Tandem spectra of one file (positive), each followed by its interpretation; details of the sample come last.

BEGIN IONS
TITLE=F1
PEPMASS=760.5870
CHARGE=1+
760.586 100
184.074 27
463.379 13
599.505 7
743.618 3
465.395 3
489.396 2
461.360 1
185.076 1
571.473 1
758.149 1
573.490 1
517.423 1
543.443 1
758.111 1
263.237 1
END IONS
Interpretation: Peaks explained: 599.505 C39H67O4+, 465.395 C29H53O4+, 463.379 C29H51O4+, 184.074 C5H15NO4P+. Lipid: PC 34:1 (C42H82NO8P, [M+H]+). Eluted at 9.0 min.

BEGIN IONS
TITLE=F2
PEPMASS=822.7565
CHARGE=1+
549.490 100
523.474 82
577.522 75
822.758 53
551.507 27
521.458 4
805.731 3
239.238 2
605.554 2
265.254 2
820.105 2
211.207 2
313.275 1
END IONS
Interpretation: [M+NH4]+ of TG 48:1, C51H96O6 (rule-based lipid annotation). Eluted at 10.3 min.

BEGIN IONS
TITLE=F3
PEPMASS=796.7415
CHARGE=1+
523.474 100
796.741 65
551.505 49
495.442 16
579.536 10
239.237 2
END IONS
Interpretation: Fragment formulas: 579.536 C37H71O4+, 551.505 C35H67O4+, 523.474 C33H63O4+, 495.442 C31H59O4+. Level 3: TG 46:0 | C49H94O6 | [M+NH4]+. Eluted at 10.3 min.

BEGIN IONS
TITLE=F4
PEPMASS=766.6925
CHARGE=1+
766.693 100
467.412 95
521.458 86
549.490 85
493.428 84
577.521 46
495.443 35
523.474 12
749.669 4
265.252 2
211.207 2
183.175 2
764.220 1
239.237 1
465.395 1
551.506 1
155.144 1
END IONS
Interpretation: Peaks explained: 577.521 C37H69O4+, 549.490 C35H65O4+, 521.458 C33H61O4+, 495.443 C31H59O4+, 493.428 C31H57O4+, 467.412 C29H55O4+. Level 3: TG 44:1 | C47H88O6 | [M+NH4]+. Eluted at 9.8 min.

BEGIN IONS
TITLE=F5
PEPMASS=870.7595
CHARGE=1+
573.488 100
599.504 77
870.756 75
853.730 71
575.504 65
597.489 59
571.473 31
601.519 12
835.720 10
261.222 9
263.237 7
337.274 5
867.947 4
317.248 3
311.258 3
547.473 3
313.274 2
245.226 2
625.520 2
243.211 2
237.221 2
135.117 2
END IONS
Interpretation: Fragment formulas: 853.730 C55H97O6+, 599.504 C39H67O4+, 597.489 C39H65O4+, 575.504 C37H67O4+, 573.488 C37H65O4+, 571.473 C37H63O4+. Level 3: TG 52:5 | C55H96O6 | [M+NH4]+. Eluted at 10.0 min.

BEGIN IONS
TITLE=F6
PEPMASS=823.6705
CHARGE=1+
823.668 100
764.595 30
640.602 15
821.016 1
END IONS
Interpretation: [M+Na]+ of SM 41:1;O2, C46H93N2O6P. Eluted at 8.2 min.

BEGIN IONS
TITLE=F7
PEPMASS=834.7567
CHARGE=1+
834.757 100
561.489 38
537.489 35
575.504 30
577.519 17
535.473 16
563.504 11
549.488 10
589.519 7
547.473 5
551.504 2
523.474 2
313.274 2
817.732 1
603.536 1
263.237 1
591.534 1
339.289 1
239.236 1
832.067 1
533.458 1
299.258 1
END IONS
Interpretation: Fragment formulas: 577.519 C37H69O4+, 575.504 C37H67O4+, 563.504 C36H67O4+, 561.489 C36H65O4+, 537.489 C34H65O4+, 535.473 C34H63O4+. Lipid: TG 49:2 (C52H96O6, [M+NH4]+). Eluted at 10.3 min.

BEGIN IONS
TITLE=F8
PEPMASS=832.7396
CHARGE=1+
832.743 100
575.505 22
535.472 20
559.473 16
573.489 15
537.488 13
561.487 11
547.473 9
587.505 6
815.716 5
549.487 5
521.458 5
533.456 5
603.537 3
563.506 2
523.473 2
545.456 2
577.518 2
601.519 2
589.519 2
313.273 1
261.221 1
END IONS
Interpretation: Peaks explained: 575.505 C37H67O4+, 559.473 C36H63O4+, 535.472 C34H63O4+. [M+NH4]+ of TG 49:3, C52H94O6 (rule-based lipid annotation). Eluted at 10.1 min.

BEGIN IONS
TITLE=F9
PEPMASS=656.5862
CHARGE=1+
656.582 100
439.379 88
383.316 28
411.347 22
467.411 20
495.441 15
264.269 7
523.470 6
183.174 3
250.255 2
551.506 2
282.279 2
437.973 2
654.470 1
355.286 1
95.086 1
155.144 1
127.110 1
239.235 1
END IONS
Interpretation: Fragments: 439.379 C27H51O4+, 383.316 C23H43O4+. Lipid: TG 36:0 (C39H74O6, [M+NH4]+). Eluted at 8.7 min.

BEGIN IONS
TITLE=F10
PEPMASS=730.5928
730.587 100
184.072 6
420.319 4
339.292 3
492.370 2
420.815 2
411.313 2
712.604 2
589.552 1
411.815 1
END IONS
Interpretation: Unknown. Eluted at 8.2 min.

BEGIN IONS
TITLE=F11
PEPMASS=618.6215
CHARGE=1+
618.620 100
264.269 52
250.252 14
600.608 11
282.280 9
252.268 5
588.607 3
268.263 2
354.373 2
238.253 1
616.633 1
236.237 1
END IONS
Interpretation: Assigned ions: 600.608 C41H78NO+, 264.269 C18H34N+, 250.252 C17H32N+. Lipid: Cer 18:1;O2/23:0 (C41H81NO3, [M+H-H2O]+). Eluted at 8.7 min.

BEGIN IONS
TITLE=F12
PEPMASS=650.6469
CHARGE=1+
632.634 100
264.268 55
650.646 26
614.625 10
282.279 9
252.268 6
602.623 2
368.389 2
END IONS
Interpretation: Fragments are those of a ceramide. Mass fits Cer 18:1;O2/24:0, C42H83NO3, as [M+H]+. Eluted at 9.0 min.

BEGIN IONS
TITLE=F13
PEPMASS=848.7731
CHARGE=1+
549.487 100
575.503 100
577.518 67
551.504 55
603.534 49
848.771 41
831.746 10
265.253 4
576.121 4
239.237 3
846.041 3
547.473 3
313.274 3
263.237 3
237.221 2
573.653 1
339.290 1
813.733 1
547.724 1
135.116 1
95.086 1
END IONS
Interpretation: Assigned ions: 577.518 C37H69O4+, 575.503 C37H67O4+, 551.504 C35H67O4+, 549.487 C35H65O4+. Level 3: TG 50:2 | C53H98O6 | [M+NH4]+. Eluted at 10.3 min.

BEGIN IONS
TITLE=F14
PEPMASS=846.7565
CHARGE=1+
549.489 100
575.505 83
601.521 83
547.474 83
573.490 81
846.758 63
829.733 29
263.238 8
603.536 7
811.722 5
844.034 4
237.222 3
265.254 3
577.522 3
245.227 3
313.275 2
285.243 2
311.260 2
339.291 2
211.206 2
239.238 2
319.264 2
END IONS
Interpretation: Main product ions: 601.521 C39H69O4+, 575.505 C37H67O4+, 549.489 C35H65O4+, 547.474 C35H63O4+. Level 3: TG 50:3 | C53H96O6 | [M+NH4]+. Eluted at 10.1 min.

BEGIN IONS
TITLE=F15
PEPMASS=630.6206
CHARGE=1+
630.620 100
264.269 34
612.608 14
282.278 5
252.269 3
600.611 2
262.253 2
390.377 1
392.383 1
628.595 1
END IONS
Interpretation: Fragment formulas: 612.608 C42H78NO+, 282.278 C18H36NO+, 264.269 C18H34N+. Cer 18:1;O2/24:1, C42H81NO3, [M+H-H2O]+; ceramide by its class-specific fragments. Eluted at 7.9 min.

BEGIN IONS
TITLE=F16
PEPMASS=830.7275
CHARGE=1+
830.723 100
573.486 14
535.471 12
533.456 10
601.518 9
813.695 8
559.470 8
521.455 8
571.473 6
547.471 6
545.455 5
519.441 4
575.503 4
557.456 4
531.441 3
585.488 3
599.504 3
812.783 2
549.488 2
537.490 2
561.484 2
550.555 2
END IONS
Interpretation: Fragment formulas: 601.518 C39H69O4+, 573.486 C37H65O4+, 535.471 C34H63O4+, 533.456 C34H61O4+. Lipid: TG 49:4 (C52H92O6, [M+NH4]+). Eluted at 9.9 min.

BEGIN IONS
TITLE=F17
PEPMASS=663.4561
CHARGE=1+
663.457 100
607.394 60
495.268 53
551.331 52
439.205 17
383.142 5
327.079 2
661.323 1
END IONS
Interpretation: Neutral losses: C4H8 (butene) to 607.394. Putatively Tris(2,4-di-tert-butylphenyl)phosphate (C42H63O4P, [M+H]+): CC(C)(C)c1ccc(OP(=O)(Oc2ccc(C(C)(C)C)cc2C(C)(C)C)Oc2ccc(C(C)(C)C)cc2C(C)(C)C)c(C(C)(C)C)c1. Class: Organic phosphoric acids and derivatives. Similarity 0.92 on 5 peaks. Eluted at 7.6 min.

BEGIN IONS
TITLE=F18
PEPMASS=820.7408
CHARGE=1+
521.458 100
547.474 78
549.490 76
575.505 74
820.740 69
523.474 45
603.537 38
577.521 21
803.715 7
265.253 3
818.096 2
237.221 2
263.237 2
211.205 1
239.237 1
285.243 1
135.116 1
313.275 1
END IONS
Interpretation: Level 3: TG 48:2 | C51H94O6 | [M+NH4]+. Sum composition; the individual chains are not resolved. Eluted at 10.1 min.

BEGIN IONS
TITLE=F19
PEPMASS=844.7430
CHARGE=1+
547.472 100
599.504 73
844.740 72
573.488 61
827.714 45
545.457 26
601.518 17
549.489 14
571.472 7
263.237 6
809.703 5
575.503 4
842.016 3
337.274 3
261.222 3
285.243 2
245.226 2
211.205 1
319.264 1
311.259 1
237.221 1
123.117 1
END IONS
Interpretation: Fragment formulas: 827.714 C53H95O6+, 599.504 C39H67O4+, 573.488 C37H65O4+, 547.472 C35H63O4+. [M+NH4]+ of TG 50:4, C53H94O6 (rule-based lipid annotation). Eluted at 9.9 min.

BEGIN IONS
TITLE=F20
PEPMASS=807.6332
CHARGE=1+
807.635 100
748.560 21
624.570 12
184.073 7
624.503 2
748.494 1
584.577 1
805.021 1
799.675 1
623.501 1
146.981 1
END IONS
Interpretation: [M+Na]+ of SM 40:2;O2, C45H89N2O6P. Eluted at 7.7 min.

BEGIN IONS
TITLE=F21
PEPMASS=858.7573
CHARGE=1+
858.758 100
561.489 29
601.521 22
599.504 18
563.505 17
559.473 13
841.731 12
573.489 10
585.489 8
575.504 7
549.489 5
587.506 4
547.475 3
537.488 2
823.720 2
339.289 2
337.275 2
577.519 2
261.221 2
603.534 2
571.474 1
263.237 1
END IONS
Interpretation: Fragments: 601.521 C39H69O4+, 599.504 C39H67O4+, 561.489 C36H65O4+. [M+NH4]+ of TG 51:4, C54H96O6 (rule-based lipid annotation). Eluted at 10.1 min.

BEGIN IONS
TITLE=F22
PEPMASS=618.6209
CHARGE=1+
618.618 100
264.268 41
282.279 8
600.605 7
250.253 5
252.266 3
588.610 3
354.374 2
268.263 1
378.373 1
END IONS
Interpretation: Fragment formulas: 282.279 C18H36NO+, 264.268 C18H34N+. Fragments are those of a ceramide. Mass fits Cer 18:1;O2/23:0, C41H81NO3, as [M+H-H2O]+. Eluted at 8.2 min.

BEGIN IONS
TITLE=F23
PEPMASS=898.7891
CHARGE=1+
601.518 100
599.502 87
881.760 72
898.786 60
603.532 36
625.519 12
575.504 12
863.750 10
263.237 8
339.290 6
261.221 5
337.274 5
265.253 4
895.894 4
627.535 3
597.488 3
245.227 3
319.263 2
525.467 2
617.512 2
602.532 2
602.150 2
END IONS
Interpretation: Fragments: 881.760 C57H101O6+, 601.518 C39H69O4+, 599.502 C39H67O4+. Level 3: TG 54:5 | C57H100O6 | [M+NH4]+. Eluted at 10.2 min.

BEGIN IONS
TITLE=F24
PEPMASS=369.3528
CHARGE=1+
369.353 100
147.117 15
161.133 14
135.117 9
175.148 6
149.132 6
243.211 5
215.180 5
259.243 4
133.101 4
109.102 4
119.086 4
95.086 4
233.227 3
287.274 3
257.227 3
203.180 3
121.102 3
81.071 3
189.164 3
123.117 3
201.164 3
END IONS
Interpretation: Fragments: 161.133 C12H17+, 147.117 C11H15+. Ion formula C27H45+; adduct and structure open. Class: Steroids and steroid derivatives. Possibly formed in the source. Eluted at 9.0 min.

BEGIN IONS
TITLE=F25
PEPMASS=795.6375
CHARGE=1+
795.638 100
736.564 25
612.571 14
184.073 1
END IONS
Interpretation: Likely formula C44H89N2O6P ([M+Na]+, ion C44H89N2NaO6P+). Class: Sphingolipids. Eluted at 7.7 min.

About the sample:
Run details: run type: pooled QC
Study: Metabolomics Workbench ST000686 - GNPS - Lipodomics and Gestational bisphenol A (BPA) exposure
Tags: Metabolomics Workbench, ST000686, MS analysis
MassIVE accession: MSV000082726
